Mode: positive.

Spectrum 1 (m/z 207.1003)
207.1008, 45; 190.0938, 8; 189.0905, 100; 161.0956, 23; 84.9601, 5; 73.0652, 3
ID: Ion formula C12H15O3+; adduct and structure open. May be an in-source fragment. Confidence 1.00. tR 8.3 min.
Peak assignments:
- 207.1008 C12H15O3+ precursor
- 189.0905 C12H13O2+ (loss of H2O)
- 161.0956 C11H13O+ (loss of CH2O2)

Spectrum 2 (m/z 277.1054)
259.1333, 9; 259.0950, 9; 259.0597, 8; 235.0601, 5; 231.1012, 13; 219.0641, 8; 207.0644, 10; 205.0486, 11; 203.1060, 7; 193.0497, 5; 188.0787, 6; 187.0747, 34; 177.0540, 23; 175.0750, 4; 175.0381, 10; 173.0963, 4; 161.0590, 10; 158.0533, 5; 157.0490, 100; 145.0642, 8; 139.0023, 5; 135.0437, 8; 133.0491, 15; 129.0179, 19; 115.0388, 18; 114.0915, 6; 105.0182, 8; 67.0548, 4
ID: C15H17O5+; most likely C15H16O5 as [M+H]+. No structure assigned. Confidence 0.84. tR 8.3 min.
Peak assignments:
- 235.0601 C12H11O5+ (loss of C3H6)
- 231.1012 C14H15O3+ (loss of CH2O2)
- 219.0641 C12H11O4+ (loss of C3H6O)
- 207.0644 C11H11O4+ (loss of C4H6O)
- 205.0486 C11H9O4+ (loss of C4H8O)
- 203.1060 C13H15O2+ (loss of C2H2O3)
- 193.0497 C10H9O4+ (loss of C5H8O)
- 187.0747 C12H11O2+ (loss of C3H6O3)
- 177.0540 C10H9O3+
- 175.0750 C11H11O2+
- 175.0381 C10H7O3+
- 173.0963 C12H13O+
- 161.0590 C10H9O2+
- 157.0490 C7H9O4+
- 145.0642 C10H9O+
- 135.0437 C8H7O2+
- 133.0491 C5H9O4+
- 129.0179 C5H5O4+
- 115.0388 C5H7O3+
- 105.0182 C3H5O4+

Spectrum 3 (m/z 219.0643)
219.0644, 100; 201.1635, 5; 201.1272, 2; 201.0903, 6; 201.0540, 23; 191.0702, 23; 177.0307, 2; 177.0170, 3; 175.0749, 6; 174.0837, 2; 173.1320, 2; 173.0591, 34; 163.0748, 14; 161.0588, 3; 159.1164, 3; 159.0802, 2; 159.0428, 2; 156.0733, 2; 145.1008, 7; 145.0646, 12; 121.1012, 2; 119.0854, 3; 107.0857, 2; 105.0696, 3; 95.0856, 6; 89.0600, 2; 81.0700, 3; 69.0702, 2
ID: Ion formula C12H11O4+; adduct and structure open. Confidence 1.00. tR 8.3 min.
Peak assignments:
- 219.0644 C12H11O4+ precursor
- 201.0540 C12H9O3+ (loss of H2O)
- 191.0702 C11H11O3+ (loss of CO)
- 175.0749 C11H11O2+ (loss of CO2)
- 173.0591 C11H9O2+ (loss of CH2O2)
- 163.0748 C10H11O2+ (loss of C2O2)
- 161.0588 C10H9O2+ (loss of C2H2O2)
- 145.0646 C10H9O+ (loss of C2H2O3)
- 119.0854 C9H11+ (loss of C3O4)
- 105.0696 C8H9+

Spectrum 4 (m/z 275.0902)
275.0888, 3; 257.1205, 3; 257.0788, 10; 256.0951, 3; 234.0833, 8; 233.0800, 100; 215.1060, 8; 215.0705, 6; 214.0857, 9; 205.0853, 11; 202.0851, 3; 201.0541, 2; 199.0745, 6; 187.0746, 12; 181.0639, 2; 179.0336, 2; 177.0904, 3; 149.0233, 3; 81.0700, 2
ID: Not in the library, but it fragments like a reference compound (CC(=O)CC1C(=O)C(=O)c2c(O)cccc2C1=O) offset by +28.0313 = +C2H4. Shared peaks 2, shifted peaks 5. So [M+H]+ of C15H14O5. The formula is firmer than the structure. tR 8.4 min.
Peak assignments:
- 275.0888 C15H15O5+ precursor
- 233.0800 C13H13O4+ (loss of C2H2O)
- 215.0705 C13H11O3+ (loss of C2H4O2)
- 205.0853 C12H13O3+ (loss of C3H2O2)
- 201.0541 C12H9O3+ (loss of C3H6O2)
- 187.0746 C12H11O2+ (loss of C3H4O3)

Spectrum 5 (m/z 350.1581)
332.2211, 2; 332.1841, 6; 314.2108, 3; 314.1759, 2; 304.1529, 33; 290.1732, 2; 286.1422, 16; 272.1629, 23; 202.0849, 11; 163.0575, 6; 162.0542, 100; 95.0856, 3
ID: Ion formula C18H24NO6+; adduct and structure open. Confidence 0.90. tR 8.4 min.
Peak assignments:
- 304.1529 C17H22NO4+ (loss of CH2O2)
- 286.1422 C14H22O6+•
- 162.0542 C9H8NO2+

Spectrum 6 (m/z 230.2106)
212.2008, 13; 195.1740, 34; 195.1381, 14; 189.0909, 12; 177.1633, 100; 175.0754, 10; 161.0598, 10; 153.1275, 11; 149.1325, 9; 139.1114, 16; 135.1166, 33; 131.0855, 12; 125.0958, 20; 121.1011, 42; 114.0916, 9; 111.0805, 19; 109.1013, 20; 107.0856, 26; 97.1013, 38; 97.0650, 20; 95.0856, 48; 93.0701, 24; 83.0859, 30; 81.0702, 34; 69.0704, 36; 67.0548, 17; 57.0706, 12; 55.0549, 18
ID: Ion formula C13H28NO2+; adduct and structure open. Class: Fatty Acyls. Confidence 0.99. tR 8.4 min.
Peak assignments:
- 212.2008 C13H26NO+ (loss of H2O)
- 195.1740 C13H23O+ (loss of H2O + NH3)
- 177.1633 C13H21+ (loss of 2 H2O + NH3)
- 153.1275 C10H17O+ (loss of C3H11NO)
- 149.1325 C11H17+ (loss of C2H11NO2)
- 135.1166 C10H15+ (loss of C3H13NO2)
- 125.0958 C8H13O+
- 121.1011 C9H13+
- 114.0916 C6H12NO+
- 111.0805 C7H11O+
- 109.1013 C8H13+
- 107.0856 C8H11+
- 97.1013 C7H13+
- 97.0650 C6H9O+
- 95.0856 C7H11+
- 93.0701 C7H9+
- 83.0859 C6H11+
- 81.0702 C6H9+
- 69.0704 C5H9+
- 67.0548 C5H7+
- 57.0706 C4H9+
- 55.0549 C4H7+

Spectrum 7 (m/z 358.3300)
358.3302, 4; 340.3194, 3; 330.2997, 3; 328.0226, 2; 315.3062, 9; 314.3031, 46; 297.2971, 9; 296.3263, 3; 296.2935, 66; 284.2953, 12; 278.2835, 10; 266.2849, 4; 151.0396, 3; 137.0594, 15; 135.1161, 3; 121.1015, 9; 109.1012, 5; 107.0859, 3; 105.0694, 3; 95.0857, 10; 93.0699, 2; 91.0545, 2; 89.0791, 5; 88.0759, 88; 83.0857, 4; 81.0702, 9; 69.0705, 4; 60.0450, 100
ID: Ion formula C21H44NO3+; adduct and structure open. Confidence 0.99. tR 8.4 min.
Peak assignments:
- 358.3302 C21H44NO3+ precursor
- 296.2935 C19H38NO+ (loss of C2H6O2)
- 284.2953 C18H38NO+ (loss of C3H6O2)
- 278.2835 C19H36N+ (loss of C2H8O3)
- 266.2849 C18H36N+ (loss of C3H8O3)
- 121.1015 C9H13+
- 109.1012 C8H13+
- 95.0857 C7H11+
- 88.0759 C4H10NO+
- 81.0702 C6H9+
- 69.0705 C5H9+
- 60.0450 C2H6NO+

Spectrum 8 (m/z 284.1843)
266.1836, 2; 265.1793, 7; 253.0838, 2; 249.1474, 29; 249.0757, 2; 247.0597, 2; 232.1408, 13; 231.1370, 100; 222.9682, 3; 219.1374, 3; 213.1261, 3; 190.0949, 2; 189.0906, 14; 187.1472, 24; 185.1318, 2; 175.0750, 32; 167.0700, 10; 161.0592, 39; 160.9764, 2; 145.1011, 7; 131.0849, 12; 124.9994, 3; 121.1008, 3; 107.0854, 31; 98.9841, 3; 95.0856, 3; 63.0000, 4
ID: C15H26NO4+; most likely C15H22O4 as [M+NH4]+. No structure assigned. Confidence 0.96. tR 8.4 min.
Peak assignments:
- 249.1474 C15H21O3+ (loss of H2O + NH3)
- 231.1370 C15H19O2+ (loss of 2 H2O + NH3)
- 189.0906 C12H13O2+ (loss of C3H13NO2)
- 187.1472 C14H19+ (loss of CH7NO4)
- 167.0700 C9H11O3+
- 145.1011 C11H13+
- 131.0849 C10H11+
- 107.0854 C8H11+

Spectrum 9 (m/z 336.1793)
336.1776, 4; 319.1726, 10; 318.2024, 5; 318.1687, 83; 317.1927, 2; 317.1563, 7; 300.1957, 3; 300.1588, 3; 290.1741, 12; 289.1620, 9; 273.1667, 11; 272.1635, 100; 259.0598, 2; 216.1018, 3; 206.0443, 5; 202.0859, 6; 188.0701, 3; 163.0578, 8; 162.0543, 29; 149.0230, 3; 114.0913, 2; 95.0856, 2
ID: Ion formula C18H26NO5+; adduct and structure open. Confidence 0.99. tR 8.4 min.
Peak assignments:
- 336.1776 C18H26NO5+ precursor
- 318.1687 C18H24NO4+ (loss of H2O)
- 290.1741 C17H24NO3+ (loss of CH2O2)
- 272.1635 C17H22NO2+ (loss of CH2O2 + H2O)
- 206.0443 C10H8NO4+
- 202.0859 C12H12NO2+
- 162.0543 C9H8NO2+

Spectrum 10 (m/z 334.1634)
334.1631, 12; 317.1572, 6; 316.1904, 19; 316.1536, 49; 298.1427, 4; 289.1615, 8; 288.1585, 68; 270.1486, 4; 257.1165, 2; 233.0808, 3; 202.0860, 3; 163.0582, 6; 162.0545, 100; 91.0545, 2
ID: C18H24NO5+; most likely C18H23NO5 as [M+H]+. No structure assigned. Confidence 0.95. tR 8.4 min.
Peak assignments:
- 334.1631 C18H24NO5+ precursor
- 316.1536 C18H22NO4+ (loss of H2O)
- 298.1427 C18H20NO3+ (loss of 2 H2O)
- 288.1585 C17H22NO3+ (loss of CH2O2)
- 270.1486 C17H20NO2+ (loss of CH2O2 + H2O)
- 162.0545 C9H8NO2+

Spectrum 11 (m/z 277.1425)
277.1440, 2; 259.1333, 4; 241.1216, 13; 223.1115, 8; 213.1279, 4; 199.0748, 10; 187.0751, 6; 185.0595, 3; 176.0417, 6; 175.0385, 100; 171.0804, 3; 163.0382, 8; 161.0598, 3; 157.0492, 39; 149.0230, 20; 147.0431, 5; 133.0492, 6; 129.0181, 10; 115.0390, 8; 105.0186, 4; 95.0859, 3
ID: Ion formula C16H21O4+; adduct and structure open. Confidence 1.00. tR 8.4 min.
Peak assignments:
- 277.1440 C16H21O4+ precursor
- 241.1216 C16H17O2+ (loss of 2 H2O)
- 223.1115 C16H15O+ (loss of 3 H2O)
- 199.0748 C13H11O2+ (loss of C3H10O2)
- 187.0751 C12H11O2+ (loss of C4H10O2)
- 175.0385 C10H7O3+
- 163.0382 C9H7O3+
- 157.0492 C7H9O4+
- 149.0230 C8H5O3+
- 147.0431 C9H7O2+
- 133.0492 C5H9O4+
- 129.0181 C5H5O4+
- 115.0390 C5H7O3+
- 105.0186 C3H5O4+

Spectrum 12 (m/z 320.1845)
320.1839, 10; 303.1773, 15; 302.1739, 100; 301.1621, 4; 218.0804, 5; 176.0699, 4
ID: Ion formula C18H26NO4+; adduct and structure open. Confidence 0.99. tR 8.5 min.
Peak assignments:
- 320.1839 C18H26NO4+ precursor
- 302.1739 C18H24NO3+ (loss of H2O)
- 218.0804 C12H12NO3+

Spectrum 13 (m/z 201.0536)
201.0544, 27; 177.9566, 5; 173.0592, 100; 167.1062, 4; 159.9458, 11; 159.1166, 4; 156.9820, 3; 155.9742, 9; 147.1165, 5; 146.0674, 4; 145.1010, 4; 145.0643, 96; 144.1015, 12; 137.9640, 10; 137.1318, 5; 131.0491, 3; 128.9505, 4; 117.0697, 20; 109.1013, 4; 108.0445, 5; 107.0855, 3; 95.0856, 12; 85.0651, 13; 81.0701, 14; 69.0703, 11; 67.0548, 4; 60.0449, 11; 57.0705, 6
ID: Ion formula C12H9O3+; adduct and structure open. Confidence 0.99. tR 8.5 min.
Peak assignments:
- 201.0544 C12H9O3+ precursor
- 173.0592 C11H9O2+ (loss of CO)
- 145.0643 C10H9O+ (loss of C2O2)
- 117.0697 C9H9+ (loss of C3O3)

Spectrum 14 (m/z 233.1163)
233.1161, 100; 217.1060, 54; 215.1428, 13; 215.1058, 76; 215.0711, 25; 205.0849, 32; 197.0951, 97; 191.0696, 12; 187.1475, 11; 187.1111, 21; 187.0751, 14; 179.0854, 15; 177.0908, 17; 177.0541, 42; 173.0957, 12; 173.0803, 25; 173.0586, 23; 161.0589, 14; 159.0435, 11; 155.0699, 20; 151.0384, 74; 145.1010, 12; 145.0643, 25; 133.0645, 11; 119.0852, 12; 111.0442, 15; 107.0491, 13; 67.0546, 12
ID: Ion formula C14H17O3+; adduct and structure open. Confidence 1.00. tR 8.5 min.
Peak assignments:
- 233.1161 C14H17O3+ precursor
- 215.1058 C14H15O2+ (loss of H2O)
- 205.0849 C12H13O3+ (loss of C2H4)
- 197.0951 C14H13O+ (loss of 2 H2O)
- 191.0696 C11H11O3+ (loss of C3H6)
- 187.1111 C13H15O+ (loss of CH2O2)
- 187.0751 C12H11O2+ (loss of C2H6O)
- 179.0854 C14H11+ (loss of 3 H2O)
- 177.0908 C11H13O2+ (loss of C3H4O)
- 177.0541 C10H9O3+ (loss of C4H8)
- 173.0957 C12H13O+ (loss of C2H4O2)
- 173.0586 C11H9O2+ (loss of C3H8O)
- 161.0589 C10H9O2+ (loss of C4H8O)
- 159.0435 C10H7O2+ (loss of C4H10O)
- 155.0699 C8H11O3+ (loss of C6H6)
- 151.0384 C8H7O3+ (loss of C6H10)
- 145.1010 C11H13+ (loss of C3H4O3)
- 145.0643 C10H9O+ (loss of C4H8O2)
- 133.0645 C9H9O+
- 119.0852 C9H11+
- 111.0442 C6H7O2+
- 107.0491 C7H7O+
- 67.0546 C5H7+

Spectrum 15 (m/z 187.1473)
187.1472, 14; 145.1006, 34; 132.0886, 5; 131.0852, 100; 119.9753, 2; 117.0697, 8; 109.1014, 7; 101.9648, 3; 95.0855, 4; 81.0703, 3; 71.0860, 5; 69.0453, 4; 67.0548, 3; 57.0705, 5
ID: Ion formula C14H19+; adduct and structure open. Confidence 0.99. tR 8.6 min.
Peak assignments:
- 187.1472 C14H19+ precursor
- 145.1006 C11H13+ (loss of C3H6)
- 131.0852 C10H11+ (loss of C4H8)
- 117.0697 C9H9+ (loss of C5H10)
- 109.1014 C8H13+ (loss of C6H6)
- 71.0860 C5H11+
- 57.0705 C4H9+

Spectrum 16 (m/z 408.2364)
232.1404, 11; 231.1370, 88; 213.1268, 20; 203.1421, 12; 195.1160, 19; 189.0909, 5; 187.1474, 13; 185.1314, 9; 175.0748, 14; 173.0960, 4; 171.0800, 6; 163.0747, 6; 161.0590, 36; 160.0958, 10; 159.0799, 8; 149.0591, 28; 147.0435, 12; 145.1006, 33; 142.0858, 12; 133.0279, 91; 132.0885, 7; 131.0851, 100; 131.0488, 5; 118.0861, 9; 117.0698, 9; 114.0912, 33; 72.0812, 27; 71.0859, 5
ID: Ion formula C22H34NO6+; adduct and structure open. Class: Naphthofurans. Confidence 1.00. tR 8.6 min.
Peak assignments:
- 231.1370 C15H19O2+
- 213.1268 C15H17O+
- 203.1421 C14H19O+
- 195.1160 C15H15+
- 189.0909 C12H13O2+
- 187.1474 C14H19+
- 185.1314 C14H17+
- 175.0748 C11H11O2+
- 173.0960 C12H13O+
- 171.0800 C12H11O+
- 163.0747 C10H11O2+
- 161.0590 C10H9O2+
- 160.0958 C7H14NO3+
- 159.0799 C11H11O+
- 149.0591 C9H9O2+
- 147.0435 C9H7O2+
- 145.1006 C11H13+
- 142.0858 C7H12NO2+
- 133.0279 C8H5O2+
- 131.0851 C10H11+
- 131.0488 C9H7O+
- 118.0861 C5H12NO2+
- 117.0698 C9H9+
- 114.0912 C6H12NO+
- 72.0812 C4H10N+
- 71.0859 C5H11+

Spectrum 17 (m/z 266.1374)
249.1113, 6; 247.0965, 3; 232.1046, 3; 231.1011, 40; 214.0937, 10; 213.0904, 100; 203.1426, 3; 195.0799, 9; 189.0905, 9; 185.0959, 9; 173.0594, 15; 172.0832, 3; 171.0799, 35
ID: C14H20NO4+; most likely C14H16O4 as [M+NH4]+. No structure assigned. Class: Benzopyrans. Confidence 0.99. tR 8.7 min.
Peak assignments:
- 249.1113 C14H17O4+ (loss of NH3)
- 231.1011 C14H15O3+ (loss of H2O + NH3)
- 213.0904 C14H13O2+ (loss of 2 H2O + NH3)
- 195.0799 C14H11O+ (loss of H9NO3)
- 189.0905 C12H13O2+ (loss of C2H7NO2)
- 185.0959 C13H13O+ (loss of CH7NO3)
- 173.0594 C11H9O2+ (loss of C3H11NO2)
- 171.0799 C12H11O+ (loss of C2H9NO3)
Ranked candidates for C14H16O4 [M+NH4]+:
- 8-hydroxy-3-(4-oxopentyl)-3,4-dihydroisochromen-1-one, CC(=O)CCCC1Cc2cccc(O)c2C(=O)O1: 19%
- something else: 81%

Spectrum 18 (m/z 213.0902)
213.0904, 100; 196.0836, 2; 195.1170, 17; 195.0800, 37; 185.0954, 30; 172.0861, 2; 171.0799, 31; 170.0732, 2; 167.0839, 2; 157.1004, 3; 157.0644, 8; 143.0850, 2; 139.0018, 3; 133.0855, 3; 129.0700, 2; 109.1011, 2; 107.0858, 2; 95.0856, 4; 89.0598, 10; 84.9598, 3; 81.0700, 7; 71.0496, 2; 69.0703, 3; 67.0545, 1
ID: Ion formula C14H13O2+; adduct and structure open. Confidence 1.00. tR 8.7 min.
Peak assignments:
- 213.0904 C14H13O2+ precursor
- 195.0800 C14H11O+ (loss of H2O)
- 185.0954 C13H13O+ (loss of CO)
- 171.0799 C12H11O+ (loss of C2H2O)
- 157.1004 C12H13+ (loss of C2O2)
- 157.0644 C11H9O+ (loss of C3H4O)
- 143.0850 C11H11+ (loss of C3H2O2)
- 129.0700 C10H9+ (loss of C4H4O2)
- 81.0700 C6H9+
- 71.0496 C4H7O+

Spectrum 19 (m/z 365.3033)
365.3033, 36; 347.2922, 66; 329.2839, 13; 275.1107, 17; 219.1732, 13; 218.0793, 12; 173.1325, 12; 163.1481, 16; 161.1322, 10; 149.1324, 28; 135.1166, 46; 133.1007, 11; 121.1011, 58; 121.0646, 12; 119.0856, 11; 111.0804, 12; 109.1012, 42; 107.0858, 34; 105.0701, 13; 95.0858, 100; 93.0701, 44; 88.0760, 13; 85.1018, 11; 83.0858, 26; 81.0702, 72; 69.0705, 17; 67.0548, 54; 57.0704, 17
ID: Ion formula C23H41O3+; adduct and structure open. Confidence 1.00. tR 8.7 min.
Peak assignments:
- 365.3033 C23H41O3+ precursor
- 329.2839 C23H37O+ (loss of 2 H2O)
- 173.1325 C13H17+
- 163.1481 C12H19+
- 161.1322 C12H17+
- 149.1324 C11H17+
- 135.1166 C10H15+
- 133.1007 C10H13+
- 121.1011 C9H13+
- 121.0646 C8H9O+
- 119.0856 C9H11+
- 111.0804 C7H11O+
- 109.1012 C8H13+
- 107.0858 C8H11+
- 105.0701 C8H9+
- 95.0858 C7H11+
- 93.0701 C7H9+
- 85.1018 C6H13+
- 83.0858 C6H11+
- 81.0702 C6H9+
- 69.0705 C5H9+
- 67.0548 C5H7+
- 57.0704 C4H9+

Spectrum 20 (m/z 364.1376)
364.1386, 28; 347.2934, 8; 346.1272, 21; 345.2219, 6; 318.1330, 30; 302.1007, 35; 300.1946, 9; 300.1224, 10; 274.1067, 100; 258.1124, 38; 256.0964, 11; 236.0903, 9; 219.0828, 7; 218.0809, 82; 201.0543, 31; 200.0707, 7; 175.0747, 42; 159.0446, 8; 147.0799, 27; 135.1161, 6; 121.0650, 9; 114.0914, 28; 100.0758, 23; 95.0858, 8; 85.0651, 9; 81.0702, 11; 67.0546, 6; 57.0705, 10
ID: C18H22NO7+; most likely C18H21NO7 as [M+H]+. No structure assigned. Confidence 0.84. tR 8.8 min.
Peak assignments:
- 364.1386 C18H22NO7+ precursor
- 346.1272 C18H20NO6+ (loss of H2O)
- 318.1330 C17H20NO5+ (loss of CH2O2)
- 300.1224 C17H18NO4+ (loss of CH2O2 + H2O)
- 274.1067 C15H16NO4+ (loss of C3H6O3)
- 258.1124 C15H16NO3+
- 256.0964 C15H14NO3+
- 218.0809 C12H12NO3+
- 201.0543 C12H9O3+
- 200.0707 C12H10NO2+
- 175.0747 C11H11O2+
- 159.0446 C10H7O2+
- 147.0799 C10H11O+
- 135.1161 C10H15+
- 121.0650 C8H9O+
- 114.0914 C6H12NO+
- 100.0758 C5H10NO+
- 95.0858 C7H11+
- 85.0651 C5H9O+
- 81.0702 C6H9+
- 67.0546 C5H7+
- 57.0705 C4H9+

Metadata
Listed for the study as a whole: Bacteria, Fungi
Instrument: Q Exactive Plus
Study design: Building material coupons (OSB, MDF, gypsum, mold-resistant gypsum) were naturally inoculated at three locations, then wetted or kept dry at high humidity and swabbed over 30 days. Metabolomics, amplicon sequencing and qPCR were used to follow microbial and metabolic succession.
This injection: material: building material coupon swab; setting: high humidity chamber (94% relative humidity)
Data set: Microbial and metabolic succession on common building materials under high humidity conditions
Tags: metabolomics, built environment
